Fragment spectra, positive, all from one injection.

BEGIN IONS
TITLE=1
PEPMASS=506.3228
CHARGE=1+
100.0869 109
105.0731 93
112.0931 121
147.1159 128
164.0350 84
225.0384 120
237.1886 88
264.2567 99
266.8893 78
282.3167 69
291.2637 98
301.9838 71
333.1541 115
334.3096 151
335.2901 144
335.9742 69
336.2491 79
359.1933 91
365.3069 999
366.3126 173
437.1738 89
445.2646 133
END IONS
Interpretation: Peaks explained: 334.3096 C22H40NO+, 147.1159 C11H15+. [M+H]+ of LPE 20:2, C25H48NO7P (rule-based lipid annotation). Double-bond position and branching are not determined. RT = 6.9 min

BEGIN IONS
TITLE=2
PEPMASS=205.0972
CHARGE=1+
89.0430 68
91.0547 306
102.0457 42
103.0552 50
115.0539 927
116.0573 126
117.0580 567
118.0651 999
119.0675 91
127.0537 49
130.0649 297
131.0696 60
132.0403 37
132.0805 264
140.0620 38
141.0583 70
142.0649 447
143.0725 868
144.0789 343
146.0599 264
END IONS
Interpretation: Fragment formulas: 142.0649 C10H8N+, 118.0651 C8H8N+, 115.0539 C9H7+. C11H13N2O2+; most likely C11H12N2O2 as [M+H]+. No structure assigned. Likely class: Indoles and derivatives. (p = 0.86). RT = 0.6 min.
Chance of each structure for C11H12N2O2 [M+H]+: Tryptophan, NC(Cc1c[nH]c2ccccc12)C(=O)O (0.12) | something else (0.88)

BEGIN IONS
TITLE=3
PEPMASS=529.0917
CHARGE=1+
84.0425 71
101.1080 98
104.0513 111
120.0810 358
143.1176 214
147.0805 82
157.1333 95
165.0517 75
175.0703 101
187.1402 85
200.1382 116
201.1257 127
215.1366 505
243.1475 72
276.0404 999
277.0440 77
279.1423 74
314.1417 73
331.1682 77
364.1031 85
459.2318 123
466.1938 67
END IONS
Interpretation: C20H22N6NaO6S2+; most likely C10H11N3O3S as [2M+Na]+. No structure assigned. Likely class: Benzene and substituted derivatives. Another ion of the same compound would help confirm this. (p = 0.91). RT = 3.7 min

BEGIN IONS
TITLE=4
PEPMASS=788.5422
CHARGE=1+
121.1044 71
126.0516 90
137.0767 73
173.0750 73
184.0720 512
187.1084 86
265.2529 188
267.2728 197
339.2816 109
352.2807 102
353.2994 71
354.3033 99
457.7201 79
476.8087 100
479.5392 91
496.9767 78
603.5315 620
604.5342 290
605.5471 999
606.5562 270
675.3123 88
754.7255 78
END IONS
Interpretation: Assigned ions: 605.5471 C39H73O4+, 603.5315 C39H71O4+. Level 3: PS 36:2 | C42H78NO10P | [M+H]+. Only the total of carbons and double bonds is known. RT = 5.0 min

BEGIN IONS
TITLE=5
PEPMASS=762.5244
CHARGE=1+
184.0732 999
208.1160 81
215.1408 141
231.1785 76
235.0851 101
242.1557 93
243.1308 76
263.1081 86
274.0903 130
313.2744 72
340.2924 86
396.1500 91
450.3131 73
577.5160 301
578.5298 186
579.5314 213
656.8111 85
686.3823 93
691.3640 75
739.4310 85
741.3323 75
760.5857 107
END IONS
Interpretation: Assigned ions: 579.5314 C37H71O4+, 577.5160 C37H69O4+, 313.2744 C19H37O3+. Level 3: PS 34:1 | C40H76NO10P | [M+H]+. RT = 5.4 min

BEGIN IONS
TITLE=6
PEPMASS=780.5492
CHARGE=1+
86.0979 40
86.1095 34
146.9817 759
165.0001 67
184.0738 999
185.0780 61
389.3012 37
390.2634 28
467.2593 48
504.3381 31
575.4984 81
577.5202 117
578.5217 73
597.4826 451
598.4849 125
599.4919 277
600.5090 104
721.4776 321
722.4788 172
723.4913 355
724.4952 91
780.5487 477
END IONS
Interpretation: Peaks explained: 723.4913 C39H73NaO8P+, 721.4776 C39H71NaO8P+, 146.9817 C2H5NaO4P+. Composition C42H80NNaO8P+; not identified further. Likely class: Glycerophospholipids. (p = 0.98). RT = 12.4 min

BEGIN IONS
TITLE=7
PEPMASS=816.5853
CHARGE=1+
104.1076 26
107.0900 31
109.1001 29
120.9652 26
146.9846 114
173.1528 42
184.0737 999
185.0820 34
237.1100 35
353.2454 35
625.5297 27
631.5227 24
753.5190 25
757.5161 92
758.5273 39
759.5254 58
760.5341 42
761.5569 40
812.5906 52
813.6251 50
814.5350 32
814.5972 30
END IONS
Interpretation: Composition C46H84NNaO7P+; not identified further. Likely class: Glycerophospholipids. Another ion of the same compound would help confirm this. (p = 0.96). RT = 12.5 min

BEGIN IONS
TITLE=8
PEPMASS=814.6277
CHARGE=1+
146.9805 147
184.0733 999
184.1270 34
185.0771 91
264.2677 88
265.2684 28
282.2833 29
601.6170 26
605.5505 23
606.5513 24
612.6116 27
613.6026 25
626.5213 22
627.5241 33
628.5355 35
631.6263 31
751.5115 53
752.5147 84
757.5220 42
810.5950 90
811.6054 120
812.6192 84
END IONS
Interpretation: C46H89NO8P+; most likely C46H88NO8P as [M+H]+. No structure assigned. Likely class: Glycerophospholipids. (p = 0.93). RT = 12.9 min

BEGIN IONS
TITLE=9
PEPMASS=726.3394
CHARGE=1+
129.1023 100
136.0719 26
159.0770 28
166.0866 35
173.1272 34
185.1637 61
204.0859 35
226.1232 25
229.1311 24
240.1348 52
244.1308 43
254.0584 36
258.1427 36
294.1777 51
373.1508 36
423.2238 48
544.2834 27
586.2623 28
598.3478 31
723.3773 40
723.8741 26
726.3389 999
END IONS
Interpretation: Fragments: 185.1637 C10H21N2O+, 129.1023 C6H13N2O+. Ion C39H45FN7O6+; neutral C39H44FN7O6, RDBE 21; structure open. RT = 3.7 min

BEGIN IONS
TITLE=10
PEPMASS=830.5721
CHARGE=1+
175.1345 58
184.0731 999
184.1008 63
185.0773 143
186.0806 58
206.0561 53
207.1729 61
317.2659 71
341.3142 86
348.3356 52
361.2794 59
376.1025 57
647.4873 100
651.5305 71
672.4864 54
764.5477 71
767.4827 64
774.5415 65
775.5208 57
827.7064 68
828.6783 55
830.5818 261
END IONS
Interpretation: Peaks explained: 774.5415 C45H77NO7P+, 207.1729 C14H23O+, 206.0561 C7H13NO4P+. [M+H]+ of PC 40:8, C48H80NO8P (rule-based lipid annotation). RT = 11.2 min

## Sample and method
Sample origin: Homo sapiens
MS platform: maXis
Run details: method: Bruker maXis Impact II, C18 reversed-phase LC-MS/MS; clinical group: cystic fibrosis; extract: ethyl acetate and methanol; material: sputum
Title: Longitudinal CF Sputum Samples
Tags: Cystic Fibrosis
Repository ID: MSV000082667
